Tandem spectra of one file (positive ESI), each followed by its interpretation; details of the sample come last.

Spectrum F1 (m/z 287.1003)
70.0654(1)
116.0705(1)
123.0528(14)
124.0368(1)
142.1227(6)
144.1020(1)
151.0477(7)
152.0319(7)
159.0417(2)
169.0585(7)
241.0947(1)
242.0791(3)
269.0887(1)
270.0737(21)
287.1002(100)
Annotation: Neutral formula C13H16N2O4 ([M+Na]+); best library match Phenylacetylglutamine, SMILES N=C(O)CCC(N=C(O)Cc1ccccc1)C(=O)O. Compound class: Organic acids and derivatives > Carboxylic acids and derivatives. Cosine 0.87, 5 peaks. Retention time: 1.7 min.
Fragment ions: 287.1002: C13H16N2NaO4+ precursor | 270.0737: C13H13NNaO4+ | 169.0585: C5H10N2NaO3+ | 152.0319: C5H7NNaO3+ | 151.0477: C5H8N2NaO2+ | 123.0528: C4H8N2NaO+

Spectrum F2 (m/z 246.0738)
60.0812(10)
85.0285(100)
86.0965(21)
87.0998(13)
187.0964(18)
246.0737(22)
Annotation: Likely formula C11H13NO4 ([M+Na]+, ion C11H13NNaO4+). Likely class: Carboxylic acids and derivatives. Another ion of the same compound would help confirm this. Estimated probability 0.92. Retention time: 1.6 min.
Fragment ions: 246.0737: C11H13NNaO4+ precursor | 85.0285: C4H5O2+ | 60.0812: C3H10N+

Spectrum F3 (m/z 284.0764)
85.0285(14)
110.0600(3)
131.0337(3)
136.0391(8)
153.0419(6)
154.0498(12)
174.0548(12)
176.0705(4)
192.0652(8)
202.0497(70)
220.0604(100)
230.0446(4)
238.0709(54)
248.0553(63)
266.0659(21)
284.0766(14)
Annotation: Likely formula C12H13NO7 ([M+H]+, ion C12H14NO7+). Likely class: Carboxylic acids and derivatives. Estimated probability 1.00. Retention time: 1.3 min.
Fragment ions: 284.0766: C12H14NO7+ precursor | 266.0659: C12H12NO6+ | 248.0553: C12H10NO5+ | 238.0709: C11H12NO5+ | 230.0446: C12H8NO4+ | 220.0604: C11H10NO4+ | 202.0497: C11H8NO3+ | 192.0652: C10H10NO3+ | 174.0548: C10H8NO2+ | 154.0498: C7H8NO3+ | 136.0391: C7H6NO2+ | 85.0285: C4H5O2+
Candidates for C12H13NO7 [M+H]+, with the chance of each: O=C(O)CCC(Nc1cc(C(=O)O)ccc1O)C(=O)O (0.21) | O=C(O)CCC(Nc1c(O)cccc1C(=O)O)C(=O)O (0.04) | something else (0.75)

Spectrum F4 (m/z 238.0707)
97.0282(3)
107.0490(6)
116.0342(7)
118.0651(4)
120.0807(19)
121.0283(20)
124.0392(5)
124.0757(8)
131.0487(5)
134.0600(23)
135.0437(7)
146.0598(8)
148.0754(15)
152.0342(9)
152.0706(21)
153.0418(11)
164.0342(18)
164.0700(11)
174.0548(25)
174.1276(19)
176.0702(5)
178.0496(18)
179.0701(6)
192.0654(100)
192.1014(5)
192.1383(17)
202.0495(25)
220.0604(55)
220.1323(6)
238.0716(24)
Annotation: Composition C11H12NO5+; not identified further. Estimated probability 0.99. Retention time: 1.3 min.
Fragment ions: 238.0716: C11H12NO5+ precursor | 220.0604: C11H10NO4+ | 202.0495: C11H8NO3+ | 192.0654: C10H10NO3+ | 179.0701: C10H11O3+ | 178.0496: C9H8NO3+ | 176.0702: C10H10NO2+ | 174.0548: C10H8NO2+ | 164.0700: C9H10NO2+ | 164.0342: C8H6NO3+ | 153.0418: C7H7NO3+• | 152.0706: C8H10NO2+ | 152.0342: C7H6NO3+ | 148.0754: C9H10NO+ | 146.0598: C9H8NO+ | 135.0437: C8H7O2+ | 134.0600: C8H8NO+ | 131.0487: C9H7O+ | 124.0757: C7H10NO+ | 124.0392: C6H6NO2+ | 121.0283: C7H5O2+ | 120.0807: C8H10N+ | 116.0342: C4H6NO3+ | 107.0490: C7H7O+

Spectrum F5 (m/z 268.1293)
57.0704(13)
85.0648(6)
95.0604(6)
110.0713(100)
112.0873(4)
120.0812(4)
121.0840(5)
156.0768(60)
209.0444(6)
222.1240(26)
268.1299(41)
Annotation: Level 3: related to the [M+H]+ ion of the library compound, CCCCC(=O)NC(Cc1c[nH]cn1)C(=O)O, with +CO (+27.9949 Da). 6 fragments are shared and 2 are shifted. Formula C12H17N3O4, [M+H]+. Treat the relationship as a lead only. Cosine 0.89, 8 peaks. Retention time: 1.5 min.
Fragment ions: 268.1299: C12H18N3O4+ precursor | 222.1240: C11H16N3O2+ | 156.0768: C6H10N3O2+ | 120.0812: C8H10N+ | 112.0873: C5H10N3+ | 110.0713: C5H8N3+ | 95.0604: C5H7N2+ | 85.0648: C5H9O+ | 57.0704: C4H9+

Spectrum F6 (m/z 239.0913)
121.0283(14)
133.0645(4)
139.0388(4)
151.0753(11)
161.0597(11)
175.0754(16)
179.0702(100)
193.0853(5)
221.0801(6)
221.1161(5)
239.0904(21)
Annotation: Likely formula C12H14O5 ([M+H]+, ion C12H15O5+). Estimated probability 0.74. Retention time: 1.9 min.
Fragment ions: 239.0904: C12H15O5+ precursor | 221.0801: C12H13O4+ | 193.0853: C11H13O3+ | 179.0702: C10H11O3+ | 175.0754: C11H11O2+ | 161.0597: C10H9O2+ | 151.0753: C9H11O2+ | 139.0388: C7H7O3+ | 121.0283: C7H5O2+

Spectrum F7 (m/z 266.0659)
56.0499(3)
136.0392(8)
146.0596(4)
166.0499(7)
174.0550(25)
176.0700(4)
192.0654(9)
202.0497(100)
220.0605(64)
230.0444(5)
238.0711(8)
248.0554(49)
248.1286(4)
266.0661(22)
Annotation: Composition C12H12NO6+; not identified further. Estimated probability 1.00. Retention time: 1.3 min.
Fragment ions: 266.0661: C12H12NO6+ precursor | 248.0554: C12H10NO5+ | 238.0711: C11H12NO5+ | 230.0444: C12H8NO4+ | 220.0605: C11H10NO4+ | 202.0497: C11H8NO3+ | 192.0654: C10H10NO3+ | 174.0550: C10H8NO2+ | 166.0499: C8H8NO3+ | 136.0392: C7H6NO2+

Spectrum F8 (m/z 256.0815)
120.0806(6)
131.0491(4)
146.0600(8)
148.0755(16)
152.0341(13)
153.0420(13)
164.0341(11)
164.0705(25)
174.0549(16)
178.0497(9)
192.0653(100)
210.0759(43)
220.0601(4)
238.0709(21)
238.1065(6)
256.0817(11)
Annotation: Likely formula C11H13NO6 ([M+H]+, ion C11H14NO6+). Likely class: Carboxylic acids and derivatives. Estimated probability 1.00. Retention time: 1.2 min.
Fragment ions: 256.0817: C11H14NO6+ precursor | 238.0709: C11H12NO5+ | 210.0759: C10H12NO4+ | 192.0653: C10H10NO3+ | 178.0497: C9H8NO3+ | 174.0549: C10H8NO2+ | 164.0705: C9H10NO2+ | 164.0341: C8H6NO3+ | 153.0420: C7H7NO3+• | 152.0341: C7H6NO3+ | 148.0755: C9H10NO+ | 146.0600: C9H8NO+ | 120.0806: C8H10N+
Candidates for C11H13NO6 [M+H]+, with the chance of each: CC(O)C(Nc1cc(C(=O)O)ccc1O)C(=O)O (in silico) (0.17) | something else (0.83)

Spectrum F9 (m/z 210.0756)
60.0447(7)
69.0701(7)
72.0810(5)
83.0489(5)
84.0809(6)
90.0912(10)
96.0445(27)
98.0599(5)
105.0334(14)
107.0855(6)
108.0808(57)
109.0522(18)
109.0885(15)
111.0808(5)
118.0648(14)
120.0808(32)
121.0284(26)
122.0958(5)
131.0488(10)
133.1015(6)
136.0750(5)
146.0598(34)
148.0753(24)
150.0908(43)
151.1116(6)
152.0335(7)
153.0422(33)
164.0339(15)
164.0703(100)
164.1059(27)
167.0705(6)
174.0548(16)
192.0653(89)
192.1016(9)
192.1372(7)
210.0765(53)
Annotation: Likely formula C10H11NO4 ([M+H]+, ion C10H12NO4+). Estimated probability 0.79. Retention time: 1.3 min.
Fragment ions: 210.0765: C10H12NO4+ precursor | 192.0653: C10H10NO3+ | 174.0548: C10H8NO2+ | 167.0705: C9H11O3+ | 164.0703: C9H10NO2+ | 164.0339: C8H6NO3+ | 153.0422: C7H7NO3+• | 152.0335: C7H6NO3+ | 148.0753: C9H10NO+ | 146.0598: C9H8NO+ | 136.0750: C8H10NO+ | 131.0488: C9H7O+ | 122.0958: C8H12N+ | 121.0284: C7H5O2+ | 120.0808: C8H10N+ | 118.0648: C8H8N+ | 111.0808: C7H11O+ | 109.0522: C6H7NO+• | 108.0808: C7H10N+ | 107.0855: C8H11+ | 105.0334: C7H5O+ | 98.0599: C5H8NO+ | 96.0445: C5H6NO+ | 83.0489: C5H7O+ | 69.0701: C5H9+ | 60.0447: C2H6NO+

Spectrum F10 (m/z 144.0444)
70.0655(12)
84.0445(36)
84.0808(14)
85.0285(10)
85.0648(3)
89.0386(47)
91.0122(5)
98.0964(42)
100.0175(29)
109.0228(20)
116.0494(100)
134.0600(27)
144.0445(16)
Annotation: Composition C9H6NO+; not identified further. Estimated probability 1.00. Retention time: 1.1 min.
Fragment ions: 144.0445: C9H6NO+ precursor | 116.0494: C8H6N+ | 89.0386: C7H5+
Candidates for C9H7NO2 [M+H-H2O]+, with the chance of each: Indole-2-carboxylic acid, O=C(O)c1cc2ccccc2[nH]1 (0.21) | something else (0.79)

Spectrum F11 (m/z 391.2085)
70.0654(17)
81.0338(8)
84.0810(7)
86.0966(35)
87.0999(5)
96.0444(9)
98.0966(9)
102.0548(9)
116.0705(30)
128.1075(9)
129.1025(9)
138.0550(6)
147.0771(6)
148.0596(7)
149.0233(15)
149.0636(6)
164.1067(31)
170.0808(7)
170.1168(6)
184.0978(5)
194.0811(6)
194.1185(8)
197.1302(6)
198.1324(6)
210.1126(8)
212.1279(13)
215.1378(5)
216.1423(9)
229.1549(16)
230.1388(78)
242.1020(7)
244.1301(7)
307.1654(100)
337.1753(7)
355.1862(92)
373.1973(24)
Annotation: Likely formula C17H30N2O8 ([M+H]+, ion C17H31N2O8+). Likely class: Carboxylic acids and derivatives. Estimated probability 0.96. Retention time: 1.4 min.
Fragment ions: 373.1973: C17H29N2O7+ | 355.1862: C17H27N2O6+ | 337.1753: C17H25N2O5+ | 307.1654: C16H23N2O4+ | 242.1020: C11H16NO5+ | 230.1388: C11H20NO4+ | 229.1549: C11H21N2O3+ | 212.1279: C11H18NO3+ | 210.1126: C11H16NO3+ | 194.1185: C11H16NO2+ | 194.0811: C10H12NO3+ | 170.1168: C9H16NO2+ | 170.0808: C8H12NO3+ | 164.1067: C10H14NO+ | 149.0233: C8H5O3+ | 148.0596: C5H10NO4+ | 147.0771: C5H11N2O3+ | 138.0550: C7H8NO2+ | 129.1025: C6H13N2O+ | 128.1075: C7H14NO+ | 116.0705: C5H10NO2+ | 102.0548: C4H8NO2+ | 98.0966: C6H12N+ | 96.0444: C5H6NO+ | 86.0966: C5H12N+ | 84.0810: C5H10N+ | 81.0338: C5H5O+ | 70.0654: C4H8N+
Candidates for C17H30N2O8 [M+H]+, with the chance of each: CC(C)CC(NCC(=O)C(O)C(O)C(O)CO)C(=O)N1CCCC1C(=O)O (in silico) (0.15) | something else (0.85)

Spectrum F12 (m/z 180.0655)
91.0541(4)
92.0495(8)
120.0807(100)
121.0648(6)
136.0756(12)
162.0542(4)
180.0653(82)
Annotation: Composition C9H10NO3+; not identified further. Estimated probability 0.99. Retention time: 1.5 min.
Fragment ions: 180.0653: C9H10NO3+ precursor | 136.0756: C8H10NO+ | 121.0648: C8H9O+ | 92.0495: C6H6N+ | 91.0541: C7H7+

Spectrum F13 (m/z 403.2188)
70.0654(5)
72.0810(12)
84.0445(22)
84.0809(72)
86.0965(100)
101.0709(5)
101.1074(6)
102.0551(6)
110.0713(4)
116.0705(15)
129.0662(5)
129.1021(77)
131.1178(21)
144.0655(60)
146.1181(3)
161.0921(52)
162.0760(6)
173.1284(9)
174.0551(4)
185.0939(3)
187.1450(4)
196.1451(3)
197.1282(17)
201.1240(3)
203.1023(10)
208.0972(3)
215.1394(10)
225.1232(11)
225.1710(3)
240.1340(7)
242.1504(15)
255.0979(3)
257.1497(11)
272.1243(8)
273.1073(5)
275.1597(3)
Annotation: Likely formula C17H30N4O7 ([M+H]+, ion C17H31N4O7+). Estimated probability 0.99. Retention time: 1.2 min.
Fragment ions: 273.1073: C11H17N2O6+ | 272.1243: C11H18N3O5+ | 257.1497: C12H21N2O4+ | 242.1504: C11H20N3O3+ | 240.1340: C11H18N3O3+ | 225.1232: C11H17N2O3+ | 215.1394: C10H19N2O3+ | 203.1023: C8H15N2O4+ | 197.1282: C10H17N2O2+ | 174.0551: C10H8NO2+ | 173.1284: C8H17N2O2+ | 162.0760: C6H12NO4+ | 161.0921: C6H13N2O3+ | 144.0655: C6H10NO3+ | 131.1178: C6H15N2O+ | 129.1021: C6H13N2O+ | 129.0662: C5H9N2O2+ | 116.0705: C5H10NO2+ | 102.0551: C4H8NO2+ | 101.1074: C5H13N2+ | 101.0709: C4H9N2O+ | 86.0965: C5H12N+ | 84.0809: C5H10N+ | 84.0445: C4H6NO+ | 72.0810: C4H10N+ | 70.0654: C4H8N+

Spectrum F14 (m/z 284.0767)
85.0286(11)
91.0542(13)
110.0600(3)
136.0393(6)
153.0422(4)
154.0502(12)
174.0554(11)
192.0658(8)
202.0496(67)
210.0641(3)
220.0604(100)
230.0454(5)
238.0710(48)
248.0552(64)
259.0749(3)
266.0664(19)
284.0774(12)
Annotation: Likely formula C12H13NO7 ([M+H]+, ion C12H14NO7+). Likely class: Carboxylic acids and derivatives. Estimated probability 0.99. Retention time: 1.7 min.
Fragment ions: 284.0774: C12H14NO7+ precursor | 266.0664: C12H12NO6+ | 248.0552: C12H10NO5+ | 238.0710: C11H12NO5+ | 230.0454: C12H8NO4+ | 220.0604: C11H10NO4+ | 202.0496: C11H8NO3+ | 192.0658: C10H10NO3+ | 174.0554: C10H8NO2+ | 154.0502: C7H8NO3+ | 136.0393: C7H6NO2+ | 91.0542: C7H7+ | 85.0286: C4H5O2+
Candidates for C12H13NO7 [M+H]+, with the chance of each: O=C(O)CCC(Nc1cc(C(=O)O)ccc1O)C(=O)O (0.21) | O=C(O)CCC(Nc1c(O)cccc1C(=O)O)C(=O)O (0.04) | something else (0.75)

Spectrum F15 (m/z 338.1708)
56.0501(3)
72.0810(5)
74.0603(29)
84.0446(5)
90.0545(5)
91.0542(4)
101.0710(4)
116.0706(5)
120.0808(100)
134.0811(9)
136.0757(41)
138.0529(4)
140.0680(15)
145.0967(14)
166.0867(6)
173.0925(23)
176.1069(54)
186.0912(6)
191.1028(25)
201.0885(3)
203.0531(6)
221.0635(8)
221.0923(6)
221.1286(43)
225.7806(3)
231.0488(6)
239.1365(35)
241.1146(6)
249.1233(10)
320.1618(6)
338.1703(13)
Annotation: Likely formula C16H23N3O5 ([M+H]+, ion C16H24N3O5+). Likely class: Polypeptides. Estimated probability 0.98. Retention time: 1.7 min.
Fragment ions: 338.1703: C16H24N3O5+ precursor | 249.1233: C13H17N2O3+ | 221.1286: C12H17N2O2+ | 221.0923: C11H13N2O3+ | 191.1028: C7H15N2O4+ | 186.0912: C12H12NO+ | 176.1069: C11H14NO+ | 173.0925: C7H13N2O3+ | 166.0867: C9H12NO2+ | 145.0967: C6H13N2O2+ | 136.0757: C8H10NO+ | 134.0811: C5H12NO3+ | 120.0808: C8H10N+ | 116.0706: C5H10NO2+ | 90.0545: C3H8NO2+ | 84.0446: C4H6NO+ | 74.0603: C3H8NO+ | 72.0810: C4H10N+
Candidates for C16H23N3O5 [M+H]+, with the chance of each: Phe-Thr-Ala, CC(NC(=O)C(NC(=O)C(N)Cc1ccccc1)C(C)O)C(=O)O (0.15) | Thr-Phe-Ala, CC(NC(=O)C(Cc1ccccc1)NC(=O)C(N)C(C)O)C(=O)O (0.06) | something else (0.79)

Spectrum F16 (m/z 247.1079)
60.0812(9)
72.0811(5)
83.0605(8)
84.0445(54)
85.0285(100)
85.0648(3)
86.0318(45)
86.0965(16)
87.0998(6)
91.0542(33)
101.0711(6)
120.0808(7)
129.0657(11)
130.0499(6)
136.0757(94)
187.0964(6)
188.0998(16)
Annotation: Composition C13H15N2O3+; not identified further. Likely class: Carboxylic acids and derivatives. Estimated probability 0.96. Retention time: 1.7 min.
Fragment ions: 136.0757: C8H10NO+ | 130.0499: C5H8NO3+ | 129.0657: C5H9N2O2+ | 120.0808: C8H10N+ | 101.0711: C4H9N2O+ | 91.0542: C7H7+ | 85.0285: C4H5O2+ | 84.0445: C4H6NO+ | 83.0605: C4H7N2+ | 72.0811: C4H10N+ | 60.0812: C3H10N+
Candidates, with the chance of each: Phenylacetylglutamine, NC(=O)CCC(NC(=O)Cc1ccccc1)C(=O)O as [M+H-H2O]+ (0.30) | Antineoplaston A10, O=C1CCC(NC(=O)Cc2ccccc2)C(=O)N1 as [M+H]+ (0.30) | O=C1CCC(NC(=O)C2=CC=CCC=C2)C(=O)N1 as [M+H]+ (0.04) | something else (0.36)

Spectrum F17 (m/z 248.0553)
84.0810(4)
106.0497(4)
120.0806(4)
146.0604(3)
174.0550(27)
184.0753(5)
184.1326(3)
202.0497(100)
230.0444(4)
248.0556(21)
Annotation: Composition C12H10NO5+; not identified further. Estimated probability 1.00. Retention time: 1.3 min.
Fragment ions: 248.0556: C12H10NO5+ precursor | 202.0497: C11H8NO3+ | 174.0550: C10H8NO2+

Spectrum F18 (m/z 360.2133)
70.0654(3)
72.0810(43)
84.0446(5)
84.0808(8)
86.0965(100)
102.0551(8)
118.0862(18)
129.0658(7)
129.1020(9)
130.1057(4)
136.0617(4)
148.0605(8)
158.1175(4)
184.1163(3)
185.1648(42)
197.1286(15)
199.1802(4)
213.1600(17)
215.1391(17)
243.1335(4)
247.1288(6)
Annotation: Likely formula C16H29N3O6 ([M+H]+, ion C16H30N3O6+). Likely class: Polypeptides. Estimated probability 0.94. Retention time: 1.8 min.
Fragment ions: 247.1288: C10H19N2O5+ | 215.1391: C10H19N2O3+ | 213.1600: C11H21N2O2+ | 199.1802: C11H23N2O+ | 197.1286: C10H17N2O2+ | 185.1648: C10H21N2O+ | 148.0605: C5H10NO4+ | 129.1020: C6H13N2O+ | 129.0658: C5H9N2O2+ | 118.0862: C5H12NO2+ | 102.0551: C4H8NO2+ | 86.0965: C5H12N+ | 84.0808: C5H10N+ | 84.0446: C4H6NO+ | 72.0810: C4H10N+
Candidates for C16H29N3O6 [M+H]+, with the chance of each: Ile-Val-Glu, CCC(C)C(N)C(=O)NC(C(=O)NC(CCC(=O)O)C(=O)O)C(C)C (0.48) | Leu-Val-Glu, CC(C)CC(N)C(=O)NC(C(=O)NC(CCC(=O)O)C(=O)O)C(C)C (0.06) | Val-Ile-Glu, CCC(C)C(NC(=O)C(N)C(C)C)C(=O)NC(CCC(=O)O)C(=O)O (0.04) | something else (0.42)

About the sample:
Source given for the study: environmental samples
MS platform: Q Exactive
Preparation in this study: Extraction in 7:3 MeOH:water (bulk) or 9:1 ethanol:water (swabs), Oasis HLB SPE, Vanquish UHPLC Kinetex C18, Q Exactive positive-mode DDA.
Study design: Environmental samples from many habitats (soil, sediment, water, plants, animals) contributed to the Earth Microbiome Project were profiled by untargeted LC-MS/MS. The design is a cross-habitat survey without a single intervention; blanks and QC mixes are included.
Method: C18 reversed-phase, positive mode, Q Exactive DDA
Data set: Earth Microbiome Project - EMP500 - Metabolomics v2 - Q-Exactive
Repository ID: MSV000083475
